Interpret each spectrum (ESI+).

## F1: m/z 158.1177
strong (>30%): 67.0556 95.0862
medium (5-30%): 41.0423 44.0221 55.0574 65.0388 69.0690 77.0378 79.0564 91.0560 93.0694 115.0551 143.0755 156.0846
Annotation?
Ion formula C8H16NO2+; adduct and structure open. Estimated probability 1.00. RT = 137 s.
Annotated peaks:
65.0388: C5H5+
67.0556: C5H7+
69.0690: C5H9+
77.0378: C6H5+
93.0694: C7H9+
95.0862: C7H11+

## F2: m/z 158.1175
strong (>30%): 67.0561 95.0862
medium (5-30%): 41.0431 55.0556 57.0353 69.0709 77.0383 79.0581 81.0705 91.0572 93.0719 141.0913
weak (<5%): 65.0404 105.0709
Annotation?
Ion formula C8H16NO2+; adduct and structure open. Class: Oxanes. Estimated probability 1.00. RT = 140 s.
Annotated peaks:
55.0556: C4H7+
69.0709: C5H9+
77.0383: C6H5+
81.0705: C6H9+
95.0862: C7H11+
105.0709: C8H9+
141.0913: C8H13O2+

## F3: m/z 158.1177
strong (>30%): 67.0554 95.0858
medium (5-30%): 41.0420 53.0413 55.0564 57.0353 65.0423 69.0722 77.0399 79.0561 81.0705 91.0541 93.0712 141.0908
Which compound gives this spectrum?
Ion formula C8H16NO2+; adduct and structure open. Estimated probability 1.00. RT = 142 s.
Annotated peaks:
67.0554: C5H7+
77.0399: C6H5+
81.0705: C6H9+
91.0541: C7H7+
93.0712: C7H9+
95.0858: C7H11+
141.0908: C8H13O2+

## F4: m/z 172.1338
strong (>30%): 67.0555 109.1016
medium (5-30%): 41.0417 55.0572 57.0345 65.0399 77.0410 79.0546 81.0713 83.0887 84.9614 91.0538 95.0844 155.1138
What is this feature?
Ion formula C9H18NO2+; adduct and structure open. Estimated probability 1.00. RT = 161 s.
Annotated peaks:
57.0345: C3H5O+
65.0399: C5H5+
67.0555: C5H7+
79.0546: C6H7+
81.0713: C6H9+
91.0538: C7H7+
109.1016: C8H13+

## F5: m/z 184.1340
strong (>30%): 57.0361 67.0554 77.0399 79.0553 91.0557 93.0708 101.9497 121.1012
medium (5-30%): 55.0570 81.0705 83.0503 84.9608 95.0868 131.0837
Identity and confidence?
Ion formula C10H18NO2+; adduct and structure open. Estimated probability 0.98. RT = 187 s.
Annotated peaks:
67.0554: C5H7+
77.0399: C6H5+
79.0553: C6H7+
81.0705: C6H9+
83.0503: C5H7O+
91.0557: C7H7+
93.0708: C7H9+
95.0868: C7H11+
121.1012: C9H13+

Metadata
Source given for the study: unidentified soil organisms
MS platform: TripleTOF 5600
Study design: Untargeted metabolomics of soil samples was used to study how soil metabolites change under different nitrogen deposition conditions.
Method: positive mode, TripleTOF 5600
Material: soil
Data set: Nitrogen deposition soil samples
Repository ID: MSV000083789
